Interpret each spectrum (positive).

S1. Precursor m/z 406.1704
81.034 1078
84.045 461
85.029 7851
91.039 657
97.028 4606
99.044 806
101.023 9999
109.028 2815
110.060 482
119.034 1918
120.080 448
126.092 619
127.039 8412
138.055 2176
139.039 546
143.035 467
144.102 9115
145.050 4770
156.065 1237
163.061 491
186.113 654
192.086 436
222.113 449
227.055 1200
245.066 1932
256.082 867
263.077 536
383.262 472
The ion is C17H28NO10+. (p = 0.99). Retention time: 141 s.
Peak assignments: 81.034 C5H5O+; 84.045 C4H6NO+; 85.029 C4H5O2+; 91.039 C3H7O3+; 97.028 C5H5O2+; 99.044 C5H7O2+; 101.023 C4H5O3+; 109.028 C6H5O2+; 110.060 C6H8NO+; 119.034 C4H7O4+; 120.080 C8H10N+; 126.092 C7H12NO+; 127.039 C6H7O3+; 138.055 C7H8NO2+; 139.039 C7H7O3+; 143.035 C6H7O4+; 144.102 C7H14NO2+; 145.050 C6H9O4+; 156.065 C7H10NO3+; 163.061 C6H11O5+; 186.113 C9H16NO3+; 192.086 C7H14NO5+; 222.113 C12H16NO3+; 227.055 C10H11O6+; 245.066 C10H13O7+; 256.082 C11H14NO6+; 263.077 C10H15O8+

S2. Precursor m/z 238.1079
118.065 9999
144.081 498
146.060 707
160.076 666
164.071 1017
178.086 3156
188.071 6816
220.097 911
C12H16NO4+; most likely C12H15NO4 as [M+H]+. No structure assigned. (p = 0.99). Retention time: 116 s.
Peak assignments: 118.065 C8H8N+; 144.081 C10H10N+ loss of C2H6O4; 146.060 C9H8NO+ loss of C3H8O3; 160.076 C10H10NO+ loss of C2H6O3; 164.071 C9H10NO2+ loss of C3H6O2; 178.086 C10H12NO2+ loss of C2H4O2; 188.071 C11H10NO2+ loss of CH6O2; 220.097 C12H14NO3+ loss of H2O
Chance of each structure for C12H15NO4 [M+H]+: methyl 2-acetamido-3-hydroxy-3-phenylpropanoate, COC(=O)C(NC(C)=O)C(O)c1ccccc1, p=0.12; something else, p=0.88

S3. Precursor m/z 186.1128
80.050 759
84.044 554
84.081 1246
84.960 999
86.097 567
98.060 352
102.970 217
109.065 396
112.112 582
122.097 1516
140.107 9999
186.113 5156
C9H16NO3+; most likely C9H15NO3 as [M+H]+. No structure assigned. (p = 0.85). Retention time: 134 s.
Peak assignments: 80.050 C5H6N+; 84.044 C4H6NO+; 84.081 C5H10N+; 86.097 C5H12N+; 112.112 C7H14N+ loss of C2H2O3; 122.097 C8H12N+ loss of CH2O2 + H2O; 140.107 C8H14NO+ loss of CH2O2; 186.113 C9H16NO3+ (precursor)

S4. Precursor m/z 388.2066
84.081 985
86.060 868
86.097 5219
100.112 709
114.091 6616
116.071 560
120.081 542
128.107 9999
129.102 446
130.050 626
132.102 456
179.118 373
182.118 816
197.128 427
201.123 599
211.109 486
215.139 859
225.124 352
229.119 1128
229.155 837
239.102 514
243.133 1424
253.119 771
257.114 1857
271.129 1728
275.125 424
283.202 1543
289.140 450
C17H30N3O7+; most likely C17H29N3O7 as [M+H]+. No structure assigned. (p = 0.94). Retention time: 149 s.
Peak assignments: 84.081 C5H10N+; 86.060 C4H8NO+; 86.097 C5H12N+; 100.112 C6H14N+; 114.091 C6H12NO+; 116.071 C5H10NO2+; 120.081 C8H10N+; 128.107 C7H14NO+; 129.102 C6H13N2O+; 130.050 C5H8NO3+; 132.102 C6H14NO2+; 182.118 C10H16NO2+; 197.128 C10H17N2O2+; 201.123 C9H17N2O3+; 211.109 C10H15N2O3+; 215.139 C10H19N2O3+; 229.119 C10H17N2O4+; 229.155 C11H21N2O3+; 239.102 C11H15N2O4+; 243.133 C11H19N2O4+; 253.119 C12H17N2O4+; 257.114 C11H17N2O5+; 271.129 C12H19N2O5+; 275.125 C11H19N2O6+; 283.202 C15H27N2O3+; 289.140 C12H21N2O6+ loss of C5H9NO

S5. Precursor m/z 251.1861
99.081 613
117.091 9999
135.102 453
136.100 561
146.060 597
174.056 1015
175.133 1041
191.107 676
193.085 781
C12H27O5+; most likely C12H26O5 as [M+H]+. No structure assigned. (p = 0.96). Retention time: 144 s.
Peak assignments: 99.081 C6H11O+; 117.091 C6H13O2+; 135.102 C6H15O3+; 175.133 C9H19O3+ loss of C3H8O2
Chance of each structure for C12H26O5 [M+H]+: CC(O)COCC(C)OC(C)COCC(C)O, p=0.29; Tetrapropylene glycol, CC(O)COC(C)COC(C)COC(C)CO, p=0.18; CC(O)COC(C)COCC(C)OCC(C)O, p=0.17; 1-[2-[2-(2-hydroxypropoxy)propoxy]propoxy]propan-2-ol, CC(O)COCC(C)OCC(C)OCC(C)O, p=0.09; 3-[3-[3-(3-hydroxypropoxy)propoxy]propoxy]propan-1-ol, OCCCOCCCOCCCOCCCO, p=0.09; something else, p=0.18

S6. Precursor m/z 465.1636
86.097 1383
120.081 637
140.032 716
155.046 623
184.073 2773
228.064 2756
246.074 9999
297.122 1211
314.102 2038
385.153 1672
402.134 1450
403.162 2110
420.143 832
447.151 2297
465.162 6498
C23H26N2NaO7+; most likely C23H26N2O7 as [M+Na]+. No structure assigned. (p = 0.96). Retention time: 137 s.
Peak assignments: 86.097 C5H12N+; 120.081 C8H10N+; 140.032 C4H7NNaO3+; 155.046 C9H8NaO+; 184.073 C10H11NNaO+; 228.064 C11H11NNaO3+; 246.074 C11H13NNaO4+; 297.122 C15H18N2NaO3+; 314.102 C17H16NO5+; 385.153 C22H22N2NaO3+ loss of CH4O4; 403.162 C22H24N2NaO4+ loss of CH2O3; 420.143 C22H23NNaO6+ loss of CH3NO; 447.151 C23H24N2NaO6+ loss of H2O; 465.162 C23H26N2NaO7+ (precursor)

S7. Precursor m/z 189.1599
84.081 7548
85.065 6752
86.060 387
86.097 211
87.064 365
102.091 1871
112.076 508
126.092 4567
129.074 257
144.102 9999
The ion is C9H21N2O2+. (p = 0.98). Retention time: 35 s.
Peak assignments: 84.081 C5H10N+; 85.065 C5H9O+; 102.091 C5H12NO+ loss of C4H9NO; 112.076 C6H10NO+ loss of C3H11NO; 126.092 C7H12NO+ loss of C2H9NO; 144.102 C7H14NO2+ loss of C2H7N

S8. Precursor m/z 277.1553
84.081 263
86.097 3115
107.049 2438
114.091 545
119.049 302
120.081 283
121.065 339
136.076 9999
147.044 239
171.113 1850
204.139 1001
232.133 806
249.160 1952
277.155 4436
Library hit: Cyclo(Tyr-Leu); C15H20N2O3; [M+H]+; CC(C)CC1NC(=O)C(Cc2ccc(O)cc2)NC1=O. Isomers are not excluded. Retention time: 121 s.
Peak assignments: 84.081 C5H10N+; 86.097 C5H12N+; 107.049 C7H7O+; 114.091 C6H12NO+; 119.049 C8H7O+; 121.065 C8H9O+; 136.076 C8H10NO+; 147.044 C9H7O2+; 171.113 C8H15N2O2+; 204.139 C13H18NO+ loss of C2H3NO2; 232.133 C14H18NO2+ loss of CH3NO; 249.160 C14H21N2O2+ loss of CO; 277.155 C15H21N2O3+ (precursor)

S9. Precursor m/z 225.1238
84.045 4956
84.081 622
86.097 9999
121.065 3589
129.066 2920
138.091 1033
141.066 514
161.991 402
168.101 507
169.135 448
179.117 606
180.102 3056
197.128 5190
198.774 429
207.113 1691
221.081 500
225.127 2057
Ion formula probably C11H17N2O3+. (p = 0.84). Retention time: 102 s.
Peak assignments: 84.045 C4H6NO+; 84.081 C5H10N+; 86.097 C5H12N+; 121.065 C8H9O+; 129.066 C5H9N2O2+ loss of C6H8O; 138.091 C8H12NO+ loss of C3H5NO2; 141.066 C6H9N2O2+ loss of C5H8O; 169.135 C9H17N2O+ loss of C2O2; 179.117 C10H15N2O+ loss of CH2O2; 180.102 C10H14NO2+ loss of CH3NO; 197.128 C10H17N2O2+ loss of CO; 207.113 C11H15N2O2+ loss of H2O

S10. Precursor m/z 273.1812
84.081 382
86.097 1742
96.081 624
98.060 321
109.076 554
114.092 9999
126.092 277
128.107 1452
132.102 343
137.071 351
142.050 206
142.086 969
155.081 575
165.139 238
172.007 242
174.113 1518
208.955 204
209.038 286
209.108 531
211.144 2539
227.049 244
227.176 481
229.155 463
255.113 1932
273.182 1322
C13H25N2O4+; most likely C13H24N2O4 as [M+H]+. No structure assigned. Class: Carboxylic acids and derivatives. (p = 0.97). Retention time: 123 s.
Peak assignments: 86.097 C5H12N+; 96.081 C6H10N+; 109.076 C6H9N2+; 114.092 C6H12NO+; 128.107 C7H14NO+; 142.086 C7H12NO2+; 155.081 C7H11N2O2+; 174.113 C8H16NO3+ loss of C5H9NO; 211.144 C11H19N2O2+ loss of C2H6O2; 227.176 C12H23N2O2+ loss of CH2O2; 229.155 C11H21N2O3+ loss of C2H4O; 273.182 C13H25N2O4+ (precursor)

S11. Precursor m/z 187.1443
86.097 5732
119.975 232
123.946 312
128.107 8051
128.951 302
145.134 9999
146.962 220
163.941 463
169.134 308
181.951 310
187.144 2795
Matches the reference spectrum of N-(5-acetamidopentyl)acetamide. Formula C9H18N2O2, ion [M+H]+, structure CC(=O)NCCCCCNC(C)=O. Retention time: 42 s.
Peak assignments: 86.097 C5H12N+; 128.107 C7H14NO+ (*CCCCCNC(C)=O); 145.134 C7H17N2O+ loss of C2H2O; 169.134 C9H17N2O+ loss of H2O; 187.144 C9H19N2O2+ (precursor)

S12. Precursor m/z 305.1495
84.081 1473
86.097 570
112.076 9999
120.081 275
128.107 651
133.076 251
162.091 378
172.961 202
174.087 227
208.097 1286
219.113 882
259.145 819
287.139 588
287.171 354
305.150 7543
C16H21N2O4+; most likely C16H20N2O4 as [M+H]+. No structure assigned. (p = 0.93). Retention time: 116 s.
Peak assignments: 84.081 C5H10N+; 86.097 C5H12N+; 112.076 C6H10NO+; 128.107 C7H14NO+; 208.097 C11H14NO3+ loss of C5H7NO; 219.113 C12H15N2O2+ loss of C4H6O2; 259.145 C15H19N2O2+ loss of CH2O2; 287.139 C16H19N2O3+ loss of H2O; 305.150 C16H21N2O4+ (precursor)
Chance of each structure for C16H20N2O4 [M+H]+: CC(=O)N1CCCC1C(=O)NC(Cc1ccccc1)C(=O)O, p=0.22; CC(=O)NC(Cc1ccccc1)C(=O)N1CCCC1C(=O)O, p=0.04; something else, p=0.74

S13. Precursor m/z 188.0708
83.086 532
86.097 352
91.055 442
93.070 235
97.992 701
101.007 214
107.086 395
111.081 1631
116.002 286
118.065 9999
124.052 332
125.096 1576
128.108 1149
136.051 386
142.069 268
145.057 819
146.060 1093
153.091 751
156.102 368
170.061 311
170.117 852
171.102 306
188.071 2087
The ion is C11H10NO2+. Possibly formed in the source. (p = 0.93). Retention time: 117 s.
Peak assignments: 91.055 C7H7+ loss of C4H3NO2; 118.065 C8H8N+ loss of C3H2O2; 146.060 C9H8NO+ loss of C2H2O; 188.071 C11H10NO2+ (precursor)

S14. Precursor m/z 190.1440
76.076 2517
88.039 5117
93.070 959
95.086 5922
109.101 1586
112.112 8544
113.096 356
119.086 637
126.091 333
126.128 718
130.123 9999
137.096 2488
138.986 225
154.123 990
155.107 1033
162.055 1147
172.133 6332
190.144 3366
C9H20NO3+; most likely C9H19NO3 as [M+H]+. No structure assigned. Class: Carboxylic acids and derivatives. (p = 0.99). Retention time: 101 s.
Peak assignments: 76.076 C3H10NO+; 88.039 C3H6NO2+; 93.070 C7H9+ loss of C2H11NO3; 95.086 C7H11+ loss of C2H9NO3; 109.101 C8H13+ loss of CH7NO3; 112.112 C7H14N+ loss of C2H6O3; 119.086 C9H11+ loss of H9NO3; 126.128 C8H16N+ loss of CH2O2 + H2O; 130.123 C7H16NO+ loss of C2H4O2; 137.096 C9H13O+ loss of 2 H2O + NH3; 154.123 C9H16NO+ loss of 2 H2O; 155.107 C9H15O2+ loss of H2O + NH3; 172.133 C9H18NO2+ loss of H2O; 190.144 C9H20NO3+ (precursor)
Chance of each structure for C9H19NO3 [M+H]+: CCCCCC(O)C(N)CC(=O)O (in silico), p=0.19; CCCCC(O)CC(N)CC(=O)O (in silico), p=0.03; something else, p=0.78

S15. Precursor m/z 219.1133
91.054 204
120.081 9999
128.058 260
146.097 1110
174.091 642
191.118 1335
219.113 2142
The ion is C12H15N2O2+. Class: Carboxylic acids and derivatives. (p = 1.00). Retention time: 117 s.
Peak assignments: 120.081 C8H10N+ loss of C4H5NO2; 146.097 C10H12N+ loss of C2H3NO2; 174.091 C11H12NO+ loss of CH3NO; 191.118 C11H15N2O+ loss of CO; 219.113 C12H15N2O2+ (precursor)

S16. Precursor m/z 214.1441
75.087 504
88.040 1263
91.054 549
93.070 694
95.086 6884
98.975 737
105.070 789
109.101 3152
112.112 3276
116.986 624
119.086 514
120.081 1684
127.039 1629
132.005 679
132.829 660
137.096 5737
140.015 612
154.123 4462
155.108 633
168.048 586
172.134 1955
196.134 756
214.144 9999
The ion is C11H20NO3+. (p = 1.00). Retention time: 146 s.
Peak assignments: 88.040 C3H6NO2+; 91.054 C7H7+; 93.070 C7H9+; 95.086 C7H11+; 105.070 C8H9+; 109.101 C8H13+; 112.112 C7H14N+; 119.086 C9H11+ loss of C2H9NO3; 120.081 C8H10N+ loss of C3H10O3; 127.039 C6H7O3+ loss of C5H13N; 137.096 C9H13O+ loss of C2H7NO2; 154.123 C9H16NO+ loss of C2H4O2; 155.108 C9H15O2+ loss of C2H5NO; 172.134 C9H18NO2+ loss of C2H2O; 196.134 C11H18NO2+ loss of H2O; 214.144 C11H20NO3+ (precursor)

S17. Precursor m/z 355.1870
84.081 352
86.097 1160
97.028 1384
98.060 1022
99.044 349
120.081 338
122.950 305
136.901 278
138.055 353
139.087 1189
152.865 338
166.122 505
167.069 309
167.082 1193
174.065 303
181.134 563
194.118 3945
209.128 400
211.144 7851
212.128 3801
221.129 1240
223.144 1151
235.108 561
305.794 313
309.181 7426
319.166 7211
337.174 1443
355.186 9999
C17H27N2O6+; most likely C17H26N2O6 as [M+H]+. No structure assigned. (p = 0.84). Retention time: 127 s.
Peak assignments: 84.081 C5H10N+; 86.097 C5H12N+; 97.028 C5H5O2+; 98.060 C5H8NO+; 99.044 C5H7O2+; 120.081 C8H10N+; 138.055 C7H8NO2+; 139.087 C7H11N2O+; 166.122 C10H16NO+; 167.082 C8H11N2O2+; 181.134 C10H17N2O+; 194.118 C11H16NO2+; 209.128 C11H17N2O2+; 211.144 C11H19N2O2+; 212.128 C11H18NO3+; 221.129 C12H17N2O2+; 223.144 C12H19N2O2+; 235.108 C12H15N2O3+; 309.181 C16H25N2O4+ loss of CH2O2; 319.166 C17H23N2O4+ loss of 2 H2O; 355.186 C17H27N2O6+ (precursor)
Chance of each structure for C17H26N2O6 [M+H]+: CC(C)CC1C(=O)N2CCCC2C2(O)OC(C(=O)O)(C(C)C)C(=O)N12, p=0.27; something else, p=0.73

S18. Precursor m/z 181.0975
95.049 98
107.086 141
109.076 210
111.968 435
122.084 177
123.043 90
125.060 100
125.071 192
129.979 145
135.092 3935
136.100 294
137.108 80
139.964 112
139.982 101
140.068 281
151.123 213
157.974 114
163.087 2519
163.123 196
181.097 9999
The ion is C9H13N2O2+. (p = 0.99). Retention time: 109 s.
Peak assignments: 109.076 C6H9N2+ loss of C3H4O2; 125.071 C6H9N2O+ loss of C3H4O; 135.092 C8H11N2+ loss of CH2O2; 163.087 C9H11N2O+ loss of H2O; 181.097 C9H13N2O2+ (precursor)

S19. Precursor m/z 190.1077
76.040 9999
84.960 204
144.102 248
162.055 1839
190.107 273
The ion is C8H16NO4+. (p = 1.00). Retention time: 91 s.
Peak assignments: 76.040 C2H6NO2+; 190.107 C8H16NO4+ (precursor)

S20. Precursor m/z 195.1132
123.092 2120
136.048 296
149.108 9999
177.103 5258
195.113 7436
The ion is C10H15N2O2+. (p = 0.99). Retention time: 124 s.
Peak assignments: 123.092 C7H11N2+ loss of C3H4O2; 149.108 C9H13N2+ loss of CH2O2; 177.103 C10H13N2O+ loss of H2O; 195.113 C10H15N2O2+ (precursor)
Chance of each structure for C10H14N2O2 [M+H]+: 3-ethyl-4-(1H-imidazol-5-ylmethyl)oxolan-2-one, CCC1C(=O)OCC1Cc1cnc[nH]1, p=0.11; Laccarin, CC(O)=C1C(O)=NC2C1=NCCC2C, p=0.07; 3-(4,5,6,7-tetrahydro-1H-benzimidazol-2-yl)propanoic acid, O=C(O)CCc1nc2c([nH]1)CCCC2, p=0.04; something else, p=0.78

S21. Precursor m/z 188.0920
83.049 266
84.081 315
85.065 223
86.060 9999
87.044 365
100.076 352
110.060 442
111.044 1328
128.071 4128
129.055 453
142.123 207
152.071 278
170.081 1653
C8H14NO4+; most likely C8H13NO4 as [M+H]+. No structure assigned. (p = 0.91). Retention time: 33 s.
Peak assignments: 86.060 C4H8NO+; 110.060 C6H8NO+ loss of C2H6O3; 111.044 C6H7O2+ loss of C2H7NO2; 128.071 C6H10NO2+ loss of C2H4O2; 129.055 C6H9O3+ loss of C2H5NO; 170.081 C8H12NO3+ loss of H2O

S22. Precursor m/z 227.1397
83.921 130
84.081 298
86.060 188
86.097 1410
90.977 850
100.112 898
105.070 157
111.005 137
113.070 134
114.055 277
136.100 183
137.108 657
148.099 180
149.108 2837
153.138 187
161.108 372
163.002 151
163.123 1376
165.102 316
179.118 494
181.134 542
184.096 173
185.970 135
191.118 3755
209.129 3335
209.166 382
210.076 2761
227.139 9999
C11H19N2O3+; most likely C11H18N2O3 as [M+H]+. No structure assigned. (p = 0.96). Retention time: 91 s.
Peak assignments: 84.081 C5H10N+; 86.060 C4H8NO+; 86.097 C5H12N+; 100.112 C6H14N+; 105.070 C8H9+; 114.055 C5H8NO2+; 137.108 C8H13N2+ loss of C3H6O3; 149.108 C9H13N2+ loss of C2H6O3; 153.138 C9H17N2+ loss of C2H2O3; 161.108 C10H13N2+ loss of CH6O3; 163.123 C10H15N2+ loss of CH2O2 + H2O; 165.102 C9H13N2O+ loss of C2H6O2; 179.118 C10H15N2O+ loss of CH4O2; 181.134 C10H17N2O+ loss of CH2O2; 184.096 C9H14NO3+ loss of C2H5N; 191.118 C11H15N2O+ loss of 2 H2O; 209.129 C11H17N2O2+ loss of H2O; 227.139 C11H19N2O3+ (precursor)
Chance of each structure for C11H18N2O3 [M+H]+: Cc1nc(C)c(CC(O)C(O)CO)nc1C (in silico), p=0.12; something else, p=0.88

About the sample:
Sample origin: Bacillus subtilis
Acquired on: Q Exactive
Dataset: Bacillus-Fungus interaction IV
Repository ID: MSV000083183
